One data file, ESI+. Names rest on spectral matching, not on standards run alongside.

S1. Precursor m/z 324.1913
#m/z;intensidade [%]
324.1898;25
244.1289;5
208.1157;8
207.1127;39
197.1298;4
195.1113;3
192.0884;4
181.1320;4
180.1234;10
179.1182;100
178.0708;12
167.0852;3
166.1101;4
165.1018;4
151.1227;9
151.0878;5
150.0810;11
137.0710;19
C16H26N3O4+; most likely C16H25N3O4 as [M+H]+. No structure assigned. Class: Carboxylic acids and derivatives. Retention time: 6.9 min.

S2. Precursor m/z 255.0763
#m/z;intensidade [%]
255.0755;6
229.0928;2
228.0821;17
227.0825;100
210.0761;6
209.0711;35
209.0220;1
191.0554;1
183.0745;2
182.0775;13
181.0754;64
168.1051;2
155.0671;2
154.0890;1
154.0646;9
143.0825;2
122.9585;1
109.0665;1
C14H11N2O3+; most likely C14H10N2O3 as [M+H]+. No structure assigned. Retention time: 7.0 min.
Candidates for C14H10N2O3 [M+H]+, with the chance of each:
- 9H-Pyrido(3,4-b)indole-3-carboxylic acid, 1-acetyl-, CC(=O)c1nc(C(=O)O)cc2c1[nH]c1ccccc12, p=0.15
- O=C(O)c1cc2c([nH]c3ccccc32)c(C=CO)n1 (in silico), p=0.10
- not listed, p=0.75

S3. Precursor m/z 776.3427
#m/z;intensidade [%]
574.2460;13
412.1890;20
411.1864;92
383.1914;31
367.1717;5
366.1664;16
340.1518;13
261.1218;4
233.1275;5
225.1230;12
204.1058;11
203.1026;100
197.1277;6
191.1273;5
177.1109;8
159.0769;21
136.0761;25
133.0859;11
C35H50N7O13+; most likely C35H49N7O13 as [M+H]+. No structure assigned. Class: Polypeptides. Retention time: 7.1 min.
Candidates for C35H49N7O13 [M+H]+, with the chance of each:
- CC(C)CC(NC(=O)C1CCC(=O)N1)C(=O)NC(CC(=O)O)C(=O)NC(C)C(=O)NC(Cc1ccc(O)cc1)C(=O)N1CCCC1C(=O)NC(CO)C(=O)O (in silico), p=0.10
- not listed, p=0.90

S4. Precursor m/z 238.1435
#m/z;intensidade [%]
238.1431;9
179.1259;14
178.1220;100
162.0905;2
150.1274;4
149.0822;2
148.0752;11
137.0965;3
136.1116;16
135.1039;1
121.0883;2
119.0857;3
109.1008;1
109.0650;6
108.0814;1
C13H20NO3+; most likely C13H19NO3 as [M+H]+. No structure assigned. Retention time: 7.2 min.

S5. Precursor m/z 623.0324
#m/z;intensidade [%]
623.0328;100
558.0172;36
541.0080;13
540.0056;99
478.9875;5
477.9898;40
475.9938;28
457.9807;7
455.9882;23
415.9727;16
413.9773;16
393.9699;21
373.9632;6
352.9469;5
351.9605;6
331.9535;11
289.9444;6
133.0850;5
Not annotated. Retention time: 7.3 min.

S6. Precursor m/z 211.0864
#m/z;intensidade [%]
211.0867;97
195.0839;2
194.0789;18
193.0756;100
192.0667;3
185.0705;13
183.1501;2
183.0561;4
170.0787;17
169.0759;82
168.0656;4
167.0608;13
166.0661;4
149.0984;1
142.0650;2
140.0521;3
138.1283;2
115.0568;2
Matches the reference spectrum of 1-acetyl beta carboline. Formula C13H10N2O, ion [M+H]+, structure c12ccnc(C(C)=O)c1[nH]c1ccccc12. Stereochemistry is not determined. Retention time: 7.3 min.

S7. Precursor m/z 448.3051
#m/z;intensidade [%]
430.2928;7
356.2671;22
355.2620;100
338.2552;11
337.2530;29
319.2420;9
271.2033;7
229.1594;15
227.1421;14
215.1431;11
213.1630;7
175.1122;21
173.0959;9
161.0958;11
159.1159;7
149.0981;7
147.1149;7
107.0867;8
The ion is C26H42NO5+. Class: Steroids and steroid derivatives. Retention time: 7.7 min.

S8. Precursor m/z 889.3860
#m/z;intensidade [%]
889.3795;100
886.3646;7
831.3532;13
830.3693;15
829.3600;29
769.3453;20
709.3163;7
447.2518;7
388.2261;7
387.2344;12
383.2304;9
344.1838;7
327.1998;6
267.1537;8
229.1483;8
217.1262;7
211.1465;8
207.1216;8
No annotation. Retention time: 8.2 min.

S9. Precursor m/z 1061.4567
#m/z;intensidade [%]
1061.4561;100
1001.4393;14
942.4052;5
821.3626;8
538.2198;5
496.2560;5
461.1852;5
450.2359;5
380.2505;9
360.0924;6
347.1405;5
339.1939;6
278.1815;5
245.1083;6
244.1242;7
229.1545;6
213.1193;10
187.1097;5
Unknown. Retention time: 8.3 min.

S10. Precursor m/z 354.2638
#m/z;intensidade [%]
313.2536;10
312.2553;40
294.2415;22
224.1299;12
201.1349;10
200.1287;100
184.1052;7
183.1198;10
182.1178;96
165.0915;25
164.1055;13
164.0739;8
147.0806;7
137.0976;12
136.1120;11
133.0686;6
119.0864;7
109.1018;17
The ion is C20H36NO4+. Retention time: 8.5 min.

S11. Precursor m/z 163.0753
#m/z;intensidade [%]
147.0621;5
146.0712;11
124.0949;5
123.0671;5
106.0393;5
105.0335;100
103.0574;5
C10H11O2+; most likely C10H10O2 as [M+H]+. No structure assigned. Retention time: 8.5 min.
Candidates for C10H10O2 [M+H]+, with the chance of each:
- Benzoylacetone, CC(=O)CC(=O)c1ccccc1, p=0.49
- Allyl benzoate, C=CCOC(=O)c1ccccc1, p=0.08
- 5-ethoxy-2-benzofuran, CCOc1ccc2cocc2c1, p=0.07
- not listed, p=0.36

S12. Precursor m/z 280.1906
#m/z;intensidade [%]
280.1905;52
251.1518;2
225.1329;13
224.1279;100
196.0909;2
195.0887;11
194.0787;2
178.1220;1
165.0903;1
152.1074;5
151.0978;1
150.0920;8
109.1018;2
C16H26NO3+; most likely C16H25NO3 as [M+H]+. No structure assigned. Retention time: 8.6 min.

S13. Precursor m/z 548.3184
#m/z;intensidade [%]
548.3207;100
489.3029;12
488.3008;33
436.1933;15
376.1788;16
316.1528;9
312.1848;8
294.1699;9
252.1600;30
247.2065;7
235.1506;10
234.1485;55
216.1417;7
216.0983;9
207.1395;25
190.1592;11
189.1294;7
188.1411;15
C28H47NNaO8+; most likely C28H47NO8 as [M+Na]+. No structure assigned. Retention time: 8.9 min.

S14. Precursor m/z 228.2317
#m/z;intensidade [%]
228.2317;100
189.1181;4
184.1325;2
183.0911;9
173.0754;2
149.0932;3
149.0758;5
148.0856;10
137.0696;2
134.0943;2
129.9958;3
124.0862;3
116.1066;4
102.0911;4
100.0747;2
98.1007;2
Unassigned. Retention time: 9.2 min.

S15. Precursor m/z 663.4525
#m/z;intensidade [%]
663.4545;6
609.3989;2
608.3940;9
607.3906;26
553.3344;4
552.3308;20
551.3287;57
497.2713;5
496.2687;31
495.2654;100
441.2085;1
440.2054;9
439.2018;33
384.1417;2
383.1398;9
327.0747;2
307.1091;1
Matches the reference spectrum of Tris(2,4-di-tert-butylphenyl)phosphate. Formula C42H63O4P, ion [M+H]+, structure CC(C)(C)c1ccc(OP(=O)(Oc2ccc(C(C)(C)C)cc2C(C)(C)C)Oc2ccc(C(C)(C)C)cc2C(C)(C)C)c(C(C)(C)C)c1. Belongs to Organic acids and derivatives / Organic phosphoric acids and derivatives. Retention time: 9.8 min.

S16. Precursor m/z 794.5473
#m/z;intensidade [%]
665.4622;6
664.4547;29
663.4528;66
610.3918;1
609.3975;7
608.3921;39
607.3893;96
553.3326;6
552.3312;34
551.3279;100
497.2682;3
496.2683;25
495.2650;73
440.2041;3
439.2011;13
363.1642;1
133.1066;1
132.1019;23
Not annotated. Retention time: 9.9 min.

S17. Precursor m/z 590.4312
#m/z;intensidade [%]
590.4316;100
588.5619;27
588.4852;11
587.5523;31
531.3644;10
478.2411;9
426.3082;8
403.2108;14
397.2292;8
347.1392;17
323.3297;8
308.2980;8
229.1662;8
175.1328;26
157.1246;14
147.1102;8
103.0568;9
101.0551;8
No confident match or formula. Retention time: 10.0 min.

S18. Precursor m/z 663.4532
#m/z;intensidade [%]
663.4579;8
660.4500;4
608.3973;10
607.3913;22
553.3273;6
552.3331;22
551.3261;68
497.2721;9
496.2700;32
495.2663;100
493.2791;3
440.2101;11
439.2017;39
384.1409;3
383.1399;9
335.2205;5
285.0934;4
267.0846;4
C42H63O4P, seen as [M+H]+. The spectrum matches Tris(2,4-di-tert-butylphenyl)phosphate, CC(C)(C)c1ccc(OP(=O)(Oc2ccc(C(C)(C)C)cc2C(C)(C)C)Oc2ccc(C(C)(C)C)cc2C(C)(C)C)c(C(C)(C)C)c1 (MSI level 2). Belongs to Organic phosphoric acids and derivatives. Retention time: 10.3 min.

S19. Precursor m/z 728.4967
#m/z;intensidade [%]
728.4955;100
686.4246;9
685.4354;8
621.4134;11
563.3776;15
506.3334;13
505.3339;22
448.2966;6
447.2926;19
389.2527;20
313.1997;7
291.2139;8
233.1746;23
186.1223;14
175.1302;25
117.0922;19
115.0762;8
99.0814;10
No confident match or formula. Retention time: 11.2 min.

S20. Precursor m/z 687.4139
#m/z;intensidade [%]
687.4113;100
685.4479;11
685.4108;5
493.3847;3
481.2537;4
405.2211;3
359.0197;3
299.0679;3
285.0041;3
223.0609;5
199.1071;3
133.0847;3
Not annotated. Retention time: 11.4 min.

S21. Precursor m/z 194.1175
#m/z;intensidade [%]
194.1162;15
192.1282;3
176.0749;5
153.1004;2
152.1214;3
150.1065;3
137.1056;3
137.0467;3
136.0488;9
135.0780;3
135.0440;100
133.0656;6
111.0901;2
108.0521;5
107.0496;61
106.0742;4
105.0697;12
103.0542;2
The ion is C11H16NO2+. Retention time: 13.1 min.
Candidates, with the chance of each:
- (4-carboxyphenyl)methyl-trimethylazanium, C[N+](C)(C)Cc1ccc(C(=O)O)cc1 as [M]+, p=0.14
- 2-phenyl-2-(trimethylazaniumyl)acetate, C[N+](C)(C)C(C(=O)[O-])c1ccccc1 as [M+H]+, p=0.03
- C[N+](C)(C)CC(=O)c1ccc(O)cc1 as [M]+ (in silico), p=0.03
- not listed, p=0.80

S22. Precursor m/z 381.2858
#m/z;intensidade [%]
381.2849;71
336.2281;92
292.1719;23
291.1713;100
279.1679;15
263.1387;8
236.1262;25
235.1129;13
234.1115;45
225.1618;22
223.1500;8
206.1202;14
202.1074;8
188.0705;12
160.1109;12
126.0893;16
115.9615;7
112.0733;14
Unknown. Retention time: 13.1 min.

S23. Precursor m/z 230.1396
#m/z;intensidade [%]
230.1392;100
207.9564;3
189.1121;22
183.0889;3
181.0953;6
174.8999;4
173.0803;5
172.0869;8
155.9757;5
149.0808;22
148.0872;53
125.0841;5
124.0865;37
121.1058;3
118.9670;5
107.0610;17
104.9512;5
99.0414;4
The ion is C12H16N5+. This ion alone may not settle the call. Retention time: 13.1 min.

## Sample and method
Organism: Cutibacterium acnes
Mass spectrometer: maXis
Run details: strain: KPA171202; method: C18 reversed phase, maXis Q-TOF, ESI positive; medium: BHI with XAD16; setting: anaerobic; treatment: monoculture; material: culture XAD16 extract; extract: methanol-water (4:1)
Data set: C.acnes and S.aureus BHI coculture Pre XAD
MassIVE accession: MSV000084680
